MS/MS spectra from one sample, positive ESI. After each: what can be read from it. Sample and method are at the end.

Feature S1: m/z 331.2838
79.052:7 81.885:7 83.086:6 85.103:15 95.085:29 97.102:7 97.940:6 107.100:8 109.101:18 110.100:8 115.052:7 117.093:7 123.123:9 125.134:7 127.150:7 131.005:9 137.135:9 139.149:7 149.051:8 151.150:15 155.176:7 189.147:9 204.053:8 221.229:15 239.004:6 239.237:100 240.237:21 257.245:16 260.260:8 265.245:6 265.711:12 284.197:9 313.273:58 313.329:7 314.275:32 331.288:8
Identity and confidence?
Composition C19H39O4+; not identified further. Eluted at 442 s.
Peaks: 83.086: C6H11+; 95.085: C7H11+; 97.102: C7H13+; 109.101: C8H13+; 189.147: C10H21O3+ (loss of C9H18O); 239.237: C16H31O+ (loss of C3H8O3); 257.245: C16H33O2+ (loss of C3H6O2); 313.273: C19H37O3+ (loss of H2O)

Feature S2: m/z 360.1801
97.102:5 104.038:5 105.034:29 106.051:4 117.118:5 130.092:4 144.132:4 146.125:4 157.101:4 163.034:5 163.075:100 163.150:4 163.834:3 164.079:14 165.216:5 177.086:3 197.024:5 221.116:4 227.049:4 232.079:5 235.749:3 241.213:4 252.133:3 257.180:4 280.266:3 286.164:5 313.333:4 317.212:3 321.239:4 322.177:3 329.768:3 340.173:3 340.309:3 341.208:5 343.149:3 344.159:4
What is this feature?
Composition C20H26NO5+; not identified further. Class: Benzene and substituted derivatives. Eluted at 377 s.
Peaks: 97.102: C7H13+; 105.034: C7H5O+; 163.075: C10H11O2+ (loss of C10H15NO3)

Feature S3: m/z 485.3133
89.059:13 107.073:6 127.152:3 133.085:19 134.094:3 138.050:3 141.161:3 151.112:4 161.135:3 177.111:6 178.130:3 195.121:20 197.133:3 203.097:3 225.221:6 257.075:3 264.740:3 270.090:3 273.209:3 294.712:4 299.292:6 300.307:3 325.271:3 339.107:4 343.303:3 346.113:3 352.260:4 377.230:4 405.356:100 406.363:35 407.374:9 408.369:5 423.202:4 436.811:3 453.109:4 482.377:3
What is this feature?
C23H49O8S+; most likely C23H48O8S as [M+H]+. No structure assigned. Class: Organic sulfuric acids and derivatives. Eluted at 447 s.
Possible structures for C23H48O8S [M+H]+ (probability): CCCCCCCCCCCCCCCOCCOCCOCCOCCOS(=O)(=O)O 0.52; none of these 0.48
Peaks: 89.059: C4H9O2+; 133.085: C6H13O3+; 151.112: C10H15O+; 177.111: C8H17O4+; 195.121: C8H19O5+; 225.221: C15H29O+; 299.292: C19H39O2+ (loss of C4H10O6S); 405.356: C23H49O5+ (loss of SO3)

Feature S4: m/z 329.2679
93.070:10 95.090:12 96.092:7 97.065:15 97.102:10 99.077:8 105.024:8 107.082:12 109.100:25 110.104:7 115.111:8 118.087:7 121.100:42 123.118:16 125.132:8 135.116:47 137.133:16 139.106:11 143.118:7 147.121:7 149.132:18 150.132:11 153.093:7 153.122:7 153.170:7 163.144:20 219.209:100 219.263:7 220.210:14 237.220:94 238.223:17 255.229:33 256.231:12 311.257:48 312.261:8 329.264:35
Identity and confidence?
Composition C19H37O4+; not identified further. Eluted at 415 s.
Peaks: 93.070: C7H9+; 97.065: C6H9O+; 109.100: C8H13+; 115.111: C7H15O+; 121.100: C9H13+; 125.132: C9H17+; 135.116: C10H15+ (loss of C9H22O4); 137.133: C10H17+ (loss of C9H20O4); 149.132: C11H17+ (loss of C8H20O4); 219.209: C16H27+ (loss of C3H10O4); 237.220: C16H29O+ (loss of C3H8O3); 311.257: C19H35O3+ (loss of H2O); 329.264: precursor

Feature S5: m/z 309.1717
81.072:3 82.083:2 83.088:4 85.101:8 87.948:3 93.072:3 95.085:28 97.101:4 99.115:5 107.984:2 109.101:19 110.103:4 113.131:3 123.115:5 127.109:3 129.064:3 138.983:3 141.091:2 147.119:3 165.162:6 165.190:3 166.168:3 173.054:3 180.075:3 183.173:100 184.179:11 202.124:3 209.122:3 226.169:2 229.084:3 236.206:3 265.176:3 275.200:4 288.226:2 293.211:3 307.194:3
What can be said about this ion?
C14H29O5S+; most likely C14H28O5S as [M+H]+. No structure assigned. Eluted at 308 s.
Possible structures for C14H28O5S [M+H]+ (probability): 2-dodecanoyloxyethanesulfonic acid, CCCCCCCCCCCC(=O)OCCS(=O)(=O)O 0.43; none of these 0.57
Peaks: 85.101: C6H13+; 95.085: C7H11+; 97.101: C7H13+; 109.101: C8H13+; 165.162: C12H21+ (loss of C2H8O5S); 183.173: C12H23O+ (loss of C2H6O4S)

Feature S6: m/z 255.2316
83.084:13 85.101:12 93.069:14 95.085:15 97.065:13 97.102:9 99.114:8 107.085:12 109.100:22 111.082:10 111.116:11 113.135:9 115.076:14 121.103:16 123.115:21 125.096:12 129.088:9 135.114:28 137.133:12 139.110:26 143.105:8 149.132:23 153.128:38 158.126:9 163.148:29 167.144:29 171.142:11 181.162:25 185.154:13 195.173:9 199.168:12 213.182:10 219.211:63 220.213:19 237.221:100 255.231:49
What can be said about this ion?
Composition C16H31O2+; not identified further. Eluted at 438 s.
Peaks: 85.101: C6H13+ (loss of C10H18O2); 93.069: C7H9+ (loss of C9H22O2); 95.085: C7H11+ (loss of C9H20O2); 97.065: C6H9O+ (loss of C10H22O); 97.102: C7H13+ (loss of C9H18O2); 107.085: C8H11+ (loss of C8H20O2); 109.100: C8H13+ (loss of C8H18O2); 111.116: C8H15+ (loss of C8H16O2); 115.076: C6H11O2+ (loss of C10H20); 125.096: C8H13O+ (loss of C8H18O); 137.133: C10H17+ (loss of C6H14O2); 139.110: C9H15O+ (loss of C7H16O); 143.105: C8H15O2+ (loss of C8H16); 153.128: C10H17O+ (loss of C6H14O); 185.154: C11H21O2+ (loss of C5H10); 195.173: C13H23O+ (loss of C3H8O); 199.168: C12H23O2+ (loss of C4H8); 219.211: C16H27+ (loss of 2 H2O); 237.221: C16H29O+ (loss of H2O); 255.231: precursor

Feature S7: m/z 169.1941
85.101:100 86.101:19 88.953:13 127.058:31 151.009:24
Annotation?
Composition C12H25+; not identified further. Eluted at 399 s.
Peaks: 85.101: C6H13+ (loss of C6H12)

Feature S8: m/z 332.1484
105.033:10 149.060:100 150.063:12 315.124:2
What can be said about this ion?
Best structure, with high confidence: Diethylene glycol dibenzoate, O=C(OCCOCCOC(=O)c1ccccc1)c1ccccc1 (C18H18O5, [M+NH4]+). Class: Benzene and substituted derivatives. Eluted at 335 s.
Possible structures for C18H18O5 [M+NH4]+ (probability): Diethylene glycol dibenzoate, O=C(OCCOCCOC(=O)c1ccccc1)c1ccccc1 0.97; none of these 0.03
Peaks: 105.033: C7H5O+ benzoyl; 149.060: C9H9O2+ (*CCOC(=O)c1ccccc1)

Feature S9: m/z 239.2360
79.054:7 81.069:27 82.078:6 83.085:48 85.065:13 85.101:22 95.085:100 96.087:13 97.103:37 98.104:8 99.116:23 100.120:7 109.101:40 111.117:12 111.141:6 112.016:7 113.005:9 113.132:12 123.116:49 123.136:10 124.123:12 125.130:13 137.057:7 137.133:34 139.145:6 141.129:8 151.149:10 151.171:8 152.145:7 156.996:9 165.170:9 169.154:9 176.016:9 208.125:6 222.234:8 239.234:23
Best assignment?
Composition C16H31O+; not identified further. Eluted at 467 s.
Peaks: 79.054: C6H7+ (loss of C10H24O); 81.069: C6H9+ (loss of C10H22O); 83.085: C6H11+ (loss of C10H20O); 85.065: C5H9O+ (loss of C11H22); 85.101: C6H13+ (loss of C10H18O); 95.085: C7H11+ (loss of C9H20O); 99.116: C7H15+ (loss of C9H16O); 109.101: C8H13+ (loss of C8H18O); 111.117: C8H15+ (loss of C8H16O); 113.132: C8H17+ (loss of C8H14O); 123.116: C9H15+ (loss of C7H16O); 137.133: C10H17+ (loss of C6H14O); 151.149: C11H19+ (loss of C5H12O); 239.234: precursor

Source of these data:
Organism: Homo sapiens
Instrument: maXis
Extract: ethanol-water (1:1)
Clinical group: healthy
Material: skin swab, thumb
Method: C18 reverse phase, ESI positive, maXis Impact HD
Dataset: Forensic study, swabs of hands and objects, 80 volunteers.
Tags: Forensic, Objects, Human habitat, Hands, Skin, Swab
